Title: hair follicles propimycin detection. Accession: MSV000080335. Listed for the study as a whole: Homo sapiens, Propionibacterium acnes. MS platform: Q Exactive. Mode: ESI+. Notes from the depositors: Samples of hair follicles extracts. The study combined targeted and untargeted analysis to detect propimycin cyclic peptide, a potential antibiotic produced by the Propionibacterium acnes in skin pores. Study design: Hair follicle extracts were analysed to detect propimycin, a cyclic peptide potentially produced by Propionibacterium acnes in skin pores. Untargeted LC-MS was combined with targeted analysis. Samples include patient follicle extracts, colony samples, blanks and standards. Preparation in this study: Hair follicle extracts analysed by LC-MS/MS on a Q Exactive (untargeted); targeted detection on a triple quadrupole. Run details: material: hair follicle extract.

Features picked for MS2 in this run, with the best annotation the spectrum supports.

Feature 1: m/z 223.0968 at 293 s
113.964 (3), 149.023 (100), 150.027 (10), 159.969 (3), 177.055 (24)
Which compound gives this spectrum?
Diethyl phthalate, CCOC(=O)c1ccccc1C(=O)OCC; C12H14O4, [M+H]+. No standard was run. Estimated probability 0.91.
Peak assignments: 149.023 C8H5O3+ (C4H10O lost); 177.055 C10H9O3+ (C2H6O lost)
Structure candidates for C12H14O4 [M+H]+, most likely first: Diethyl phthalate, CCOC(=O)c1ccccc1C(=O)OCC: 91%; none of these: 9%

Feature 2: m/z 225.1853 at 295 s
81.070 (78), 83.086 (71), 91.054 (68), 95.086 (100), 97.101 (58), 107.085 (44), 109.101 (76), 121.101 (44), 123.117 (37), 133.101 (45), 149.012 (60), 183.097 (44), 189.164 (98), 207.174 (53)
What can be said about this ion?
Ion formula C14H25O2+; adduct and structure open. Estimated probability 1.00.
Peak assignments: 81.070 C6H9+; 83.086 C6H11+; 91.054 C7H7+; 95.086 C7H11+; 97.101 C7H13+; 107.085 C8H11+; 109.101 C8H13+; 189.164 C14H21+ (2 H2O lost); 207.174 C14H23O+ (H2O lost)

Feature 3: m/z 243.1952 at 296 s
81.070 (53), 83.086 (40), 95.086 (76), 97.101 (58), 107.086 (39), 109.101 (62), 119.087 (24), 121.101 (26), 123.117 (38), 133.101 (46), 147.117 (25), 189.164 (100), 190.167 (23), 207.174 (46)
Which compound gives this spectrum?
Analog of 3-hydroxylauric acid (CCCCCCCCCC(O)CC(=O)O); mass difference +26.0157, +C2H2. Ion C14H27O3+, neutral C14H26O3. Treat the relationship as a lead only.
Peak assignments: 81.070 C6H9+; 83.086 C6H11+; 95.086 C7H11+; 97.101 C7H13+; 107.086 C8H11+; 109.101 C8H13+; 133.101 C10H13+; 147.117 C11H15+ (C3H12O3 lost); 189.164 C14H21+ (3 H2O lost); 207.174 C14H23O+ (2 H2O lost)

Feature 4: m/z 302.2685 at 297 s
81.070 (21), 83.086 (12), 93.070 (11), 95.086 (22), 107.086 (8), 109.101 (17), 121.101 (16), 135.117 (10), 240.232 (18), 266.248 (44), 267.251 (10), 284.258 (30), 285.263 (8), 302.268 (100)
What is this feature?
Ion formula C17H36NO3+; adduct and structure open. Estimated probability 0.95.
Peak assignments: 81.070 C6H9+; 83.086 C6H11+; 93.070 C7H9+; 95.086 C7H11+; 107.086 C8H11+; 109.101 C8H13+; 240.232 C15H30NO+ (C2H6O2 lost); 266.248 C17H32NO+ (2 H2O lost); 284.258 C17H34NO2+ (H2O lost); 302.268 precursor

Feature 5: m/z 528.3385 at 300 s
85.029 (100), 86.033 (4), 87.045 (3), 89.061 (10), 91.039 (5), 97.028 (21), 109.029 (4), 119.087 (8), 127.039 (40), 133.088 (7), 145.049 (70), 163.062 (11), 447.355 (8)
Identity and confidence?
Level 2: C24H46O11 | [M+NH4]+ | OCC1OC(OCCCCCCCCCCCC)C(O)C(O)C1OC1OC(CO)C(O)C(O)C1O Branching and double-bond position are not determined by this spectrum.
Peak assignments: 85.029 C4H5O2+; 91.039 C3H7O3+; 97.028 C5H5O2+; 109.029 C6H5O2+; 127.039 C6H7O3+; 145.049 C6H9O4+; 163.062 C9H9NO2+•

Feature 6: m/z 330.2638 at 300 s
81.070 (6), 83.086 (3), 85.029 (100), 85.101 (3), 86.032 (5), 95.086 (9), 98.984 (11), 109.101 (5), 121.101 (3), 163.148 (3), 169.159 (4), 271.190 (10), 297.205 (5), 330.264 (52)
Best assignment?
[M+H]+ of CAR 11:0, C18H35NO4 (rule-based lipid annotation). The spectrum gives chain length, not branching or attachment site.
Peak assignments: 81.070 C6H9+; 85.029 C4H5O2+; 95.086 C7H11+; 109.101 C8H13+; 169.159 C11H21O+; 271.190 C15H27O4+ (C3H9N lost); 330.264 precursor

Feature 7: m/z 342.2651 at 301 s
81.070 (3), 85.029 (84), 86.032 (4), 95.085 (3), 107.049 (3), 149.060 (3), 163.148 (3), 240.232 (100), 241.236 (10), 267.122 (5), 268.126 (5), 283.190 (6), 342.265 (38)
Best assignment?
[M+H]+ of CAR 12:1, C19H35NO4 (rule-based lipid annotation).
Peak assignments: 85.029 C4H5O2+; 240.232 C15H30NO+; 283.190 C16H27O4+ (C3H9N lost); 342.265 precursor

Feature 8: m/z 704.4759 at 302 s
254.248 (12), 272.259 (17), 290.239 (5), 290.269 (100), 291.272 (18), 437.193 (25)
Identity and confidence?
Not annotated.

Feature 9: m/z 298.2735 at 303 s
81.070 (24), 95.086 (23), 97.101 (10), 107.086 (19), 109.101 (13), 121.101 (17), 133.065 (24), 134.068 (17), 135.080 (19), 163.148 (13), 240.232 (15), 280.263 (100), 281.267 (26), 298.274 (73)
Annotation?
Ion formula C18H36NO2+; adduct and structure open. Estimated probability 0.99.
Peak assignments: 81.070 C6H9+; 95.086 C7H11+; 97.101 C7H13+; 107.086 C8H11+; 109.101 C8H13+; 135.080 C9H11O+; 163.148 C12H19+; 240.232 C15H30NO+ (C3H6O lost); 280.263 C18H34NO+ (H2O lost); 298.274 precursor

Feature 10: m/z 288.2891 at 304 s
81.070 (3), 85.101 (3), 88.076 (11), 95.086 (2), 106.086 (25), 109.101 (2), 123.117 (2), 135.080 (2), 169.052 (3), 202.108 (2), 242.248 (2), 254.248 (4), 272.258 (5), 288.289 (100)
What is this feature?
Ion formula C17H38NO2+; adduct and structure open. Estimated probability 1.00.
Peak assignments: 81.070 C6H9+; 85.101 C6H13+; 95.086 C7H11+; 109.101 C8H13+; 242.248 C15H32NO+ (C2H6O lost); 254.248 C16H32NO+ (CH6O lost); 272.258 C16H34NO2+ (CH4 lost); 288.289 precursor

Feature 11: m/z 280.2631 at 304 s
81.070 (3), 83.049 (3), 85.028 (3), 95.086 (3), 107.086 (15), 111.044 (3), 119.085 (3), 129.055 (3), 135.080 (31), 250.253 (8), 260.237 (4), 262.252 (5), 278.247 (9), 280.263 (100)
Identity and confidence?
Ion formula C18H34NO+; adduct and structure open. Estimated probability 0.98.
Peak assignments: 81.070 C6H9+; 83.049 C5H7O+; 95.086 C7H11+; 107.086 C8H11+; 119.085 C9H11+; 135.080 C9H11O+; 250.253 C17H32N+ (CH2O lost); 262.252 C18H32N+ (H2O lost); 280.263 precursor

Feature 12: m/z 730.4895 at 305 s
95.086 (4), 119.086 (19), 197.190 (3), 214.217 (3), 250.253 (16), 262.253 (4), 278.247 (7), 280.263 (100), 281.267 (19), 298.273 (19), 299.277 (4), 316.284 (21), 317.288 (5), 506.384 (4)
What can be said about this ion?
Unknown.

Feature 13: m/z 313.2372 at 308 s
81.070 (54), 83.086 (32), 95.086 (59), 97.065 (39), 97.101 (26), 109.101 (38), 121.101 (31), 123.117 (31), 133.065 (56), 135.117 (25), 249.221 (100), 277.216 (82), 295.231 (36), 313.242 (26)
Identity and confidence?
Ion formula C18H33O4+; adduct and structure open. Estimated probability 0.99.
Peak assignments: 81.070 C6H9+; 83.086 C6H11+; 95.086 C7H11+; 97.065 C6H9O+; 97.101 C7H13+; 109.101 C8H13+; 133.065 C9H9O+; 249.221 C17H29O+ (CH2O2 + H2O lost); 277.216 C18H29O2+ (2 H2O lost)

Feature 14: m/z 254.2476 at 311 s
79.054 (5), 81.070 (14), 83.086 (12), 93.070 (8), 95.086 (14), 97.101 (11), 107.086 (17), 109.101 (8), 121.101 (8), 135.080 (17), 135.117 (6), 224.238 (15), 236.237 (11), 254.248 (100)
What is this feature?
Ion formula C16H32NO+; adduct and structure open. Estimated probability 0.98.
Peak assignments: 79.054 C6H7+; 81.070 C6H9+; 83.086 C6H11+; 93.070 C7H9+; 95.086 C7H11+; 97.101 C7H13+; 107.086 C8H11+; 109.101 C8H13+; 224.238 C15H30N+ (CH2O lost); 236.237 C16H30N+ (H2O lost); 254.248 precursor

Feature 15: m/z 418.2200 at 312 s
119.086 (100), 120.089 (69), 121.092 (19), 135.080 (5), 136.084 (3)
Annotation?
Unassigned.

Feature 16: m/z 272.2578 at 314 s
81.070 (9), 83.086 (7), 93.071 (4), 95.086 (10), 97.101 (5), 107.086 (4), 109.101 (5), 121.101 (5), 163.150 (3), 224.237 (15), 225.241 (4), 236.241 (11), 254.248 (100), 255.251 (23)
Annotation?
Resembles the [M+H]+ spectrum of SPB 18:1;O2 (m/z 300.2897); the precursor differs by -C2H4. Ion C16H34NO2+, neutral C16H33NO2. The scaffold is a hypothesis.
Peak assignments: 81.070 C6H9+; 83.086 C6H11+; 95.086 C7H11+; 97.101 C7H13+; 107.086 C8H11+; 109.101 C8H13+; 224.237 C15H30N+ (CH4O2 lost); 254.248 C16H32NO+ (H2O lost)

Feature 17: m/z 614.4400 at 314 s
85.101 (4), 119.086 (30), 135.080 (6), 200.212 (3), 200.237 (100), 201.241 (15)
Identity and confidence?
No confident match or formula.

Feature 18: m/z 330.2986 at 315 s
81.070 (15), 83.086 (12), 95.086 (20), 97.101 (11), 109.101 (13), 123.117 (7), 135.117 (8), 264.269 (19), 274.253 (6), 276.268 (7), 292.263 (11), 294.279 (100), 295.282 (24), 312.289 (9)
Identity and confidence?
Ion C19H40NO3+, likely [M+H]+ of C19H39NO3; structure open. Estimated probability 0.92.
Peak assignments: 81.070 C6H9+; 83.086 C6H11+; 95.086 C7H11+; 97.101 C7H13+; 109.101 C8H13+; 264.269 C18H34N+ (CH6O3 lost); 276.268 C19H34N+ (3 H2O lost); 294.279 C19H36NO+ (2 H2O lost); 312.289 C19H38NO2+ (H2O lost)
Structure candidates for C19H39NO3 [M+H]+, most likely first: Penaresidin A, CCC(C)C(O)CCCCCCCCCCC1NC(CO)C1O: 5%; CCC(C)CC(O)CCCCCCCCCC1NC(CO)C1O: 3%; none of these: 92%

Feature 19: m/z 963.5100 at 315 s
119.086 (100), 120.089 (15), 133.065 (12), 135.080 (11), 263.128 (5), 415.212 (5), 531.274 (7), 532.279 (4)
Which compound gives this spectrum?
Not annotated.

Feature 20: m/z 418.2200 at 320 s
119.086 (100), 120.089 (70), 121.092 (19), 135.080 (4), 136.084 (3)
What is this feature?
No annotation.

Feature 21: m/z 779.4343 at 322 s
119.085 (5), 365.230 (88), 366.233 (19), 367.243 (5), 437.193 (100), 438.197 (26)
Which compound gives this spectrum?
Unassigned.

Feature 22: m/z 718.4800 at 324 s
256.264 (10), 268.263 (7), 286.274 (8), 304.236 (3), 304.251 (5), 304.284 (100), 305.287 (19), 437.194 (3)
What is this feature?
Not annotated.

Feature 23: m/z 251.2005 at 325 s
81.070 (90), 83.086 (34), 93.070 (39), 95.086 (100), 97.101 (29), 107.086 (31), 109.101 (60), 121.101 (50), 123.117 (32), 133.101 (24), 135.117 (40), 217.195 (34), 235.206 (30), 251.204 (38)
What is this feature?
Ion formula C16H27O2+; adduct and structure open. Estimated probability 1.00.
Peak assignments: 81.070 C6H9+; 83.086 C6H11+; 93.070 C7H9+; 95.086 C7H11+; 97.101 C7H13+; 107.086 C8H11+; 109.101 C8H13+; 133.101 C10H13+

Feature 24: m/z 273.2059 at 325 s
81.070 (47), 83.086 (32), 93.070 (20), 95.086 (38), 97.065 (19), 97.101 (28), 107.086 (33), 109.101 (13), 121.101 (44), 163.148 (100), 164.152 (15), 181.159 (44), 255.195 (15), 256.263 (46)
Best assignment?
Ion formula C15H29O4+; adduct and structure open. Estimated probability 1.00.
Peak assignments: 81.070 C6H9+; 83.086 C6H11+; 93.070 C7H9+; 95.086 C7H11+; 97.065 C6H9O+; 97.101 C7H13+; 107.086 C8H11+; 109.101 C8H13+; 163.148 C12H19+; 181.159 C12H21O+ (C3H8O3 lost); 255.195 C15H27O3+ (H2O lost)

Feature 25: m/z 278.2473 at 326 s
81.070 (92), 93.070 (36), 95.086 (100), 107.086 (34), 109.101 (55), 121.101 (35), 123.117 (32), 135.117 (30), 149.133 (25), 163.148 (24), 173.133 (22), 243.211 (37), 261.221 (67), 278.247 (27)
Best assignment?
Ion formula C18H32NO+; adduct and structure open. Estimated probability 0.96.
Peak assignments: 81.070 C6H9+; 93.070 C7H9+; 95.086 C7H11+; 107.086 C8H11+; 109.101 C8H13+; 163.148 C12H19+; 243.211 C18H27+ (H2O + NH3 lost); 261.221 C18H29O+ (NH3 lost); 278.247 precursor

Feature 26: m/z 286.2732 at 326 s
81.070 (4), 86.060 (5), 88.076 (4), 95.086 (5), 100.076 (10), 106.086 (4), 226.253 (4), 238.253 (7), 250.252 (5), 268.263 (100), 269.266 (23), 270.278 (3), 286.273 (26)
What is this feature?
Ion formula C17H36NO2+; adduct and structure open. Estimated probability 1.00.
Peak assignments: 86.060 C4H8NO+; 88.076 C4H10NO+; 95.086 C7H11+; 100.076 C5H10NO+; 226.253 C15H32N+ (C2H4O2 lost); 238.253 C16H32N+ (CH4O2 lost); 250.252 C17H32N+ (2 H2O lost); 268.263 C17H34NO+ (H2O lost); 286.273 precursor

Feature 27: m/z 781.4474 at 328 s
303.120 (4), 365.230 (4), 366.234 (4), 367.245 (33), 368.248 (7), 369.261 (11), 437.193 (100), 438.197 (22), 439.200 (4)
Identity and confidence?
No annotation.

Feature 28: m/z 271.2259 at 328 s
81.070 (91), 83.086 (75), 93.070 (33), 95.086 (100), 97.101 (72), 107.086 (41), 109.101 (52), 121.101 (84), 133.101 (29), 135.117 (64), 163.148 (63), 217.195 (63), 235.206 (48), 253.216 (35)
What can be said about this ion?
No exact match. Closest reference: 8-hydroxy-8-(3-octyloxiran-2-yl)octanoic acid, CCCCCCCCC1OC1C(O)CCCCCCC(=O)O ([M+H]+ 315.2530), shifted by -44.0262 (-C2H4O). Likely C16H30O3, observed as [M+H]+. The scaffold is a hypothesis.
Peak assignments: 81.070 C6H9+; 83.086 C6H11+; 93.070 C7H9+; 95.086 C7H11+; 97.101 C7H13+; 107.086 C8H11+; 109.101 C8H13+; 217.195 C16H25+ (3 H2O lost); 235.206 C16H27O+ (2 H2O lost)

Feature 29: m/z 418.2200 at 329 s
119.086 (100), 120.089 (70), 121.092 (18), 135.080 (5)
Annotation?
Not annotated.

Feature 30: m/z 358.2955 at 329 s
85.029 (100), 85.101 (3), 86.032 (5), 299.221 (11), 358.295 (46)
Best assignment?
Level 3: CAR 13:0 | C20H39NO4 | [M+H]+.
Peak assignments: 85.029 C4H5O2+; 299.221 C17H31O4+ (C3H9N lost); 358.295 precursor

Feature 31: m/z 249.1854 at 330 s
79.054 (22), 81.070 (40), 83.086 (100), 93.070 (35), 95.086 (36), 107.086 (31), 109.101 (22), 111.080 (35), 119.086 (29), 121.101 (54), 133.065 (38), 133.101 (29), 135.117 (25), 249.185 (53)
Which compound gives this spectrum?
Ion formula C16H25O2+; adduct and structure open. Estimated probability 1.00.
Peak assignments: 79.054 C6H7+; 81.070 C6H9+; 83.086 C6H11+; 93.070 C7H9+; 95.086 C7H11+; 107.086 C8H11+; 109.101 C8H13+; 111.080 C7H11O+; 119.086 C9H11+; 133.065 C9H9O+; 133.101 C10H13+; 249.185 precursor

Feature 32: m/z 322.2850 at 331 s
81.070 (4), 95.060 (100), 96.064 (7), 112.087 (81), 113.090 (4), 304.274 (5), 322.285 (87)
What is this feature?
Ion C19H36N3O+, likely [M+H]+ of C19H35N3O; structure open. Likely class: Fatty Acyls. Estimated probability 0.99.
Peak assignments: 95.060 C5H7N2+; 112.087 C5H10N3+; 304.274 C19H34N3+ (H2O lost); 322.285 precursor
Structure candidates for C19H35N3O [M+H]+, most likely first: histamine-C14:0, CCCCCCCCCCCCCC(=O)NCCc1ncc[nH]1: 17%; none of these: 83%

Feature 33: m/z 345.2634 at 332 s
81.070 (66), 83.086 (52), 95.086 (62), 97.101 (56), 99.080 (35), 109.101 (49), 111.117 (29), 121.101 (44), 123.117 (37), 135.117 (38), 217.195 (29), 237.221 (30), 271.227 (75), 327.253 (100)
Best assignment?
Ion C19H37O5+, likely [M+H]+ of C19H36O5; structure open. Estimated probability 0.94.
Peak assignments: 81.070 C6H9+; 83.086 C6H11+; 95.086 C7H11+; 97.101 C7H13+; 99.080 C6H11O+; 109.101 C8H13+; 111.117 C8H15+; 217.195 C16H25+; 237.221 C16H29O+; 271.227 C16H31O3+ (C3H6O2 lost); 327.253 C19H35O4+ (H2O lost)
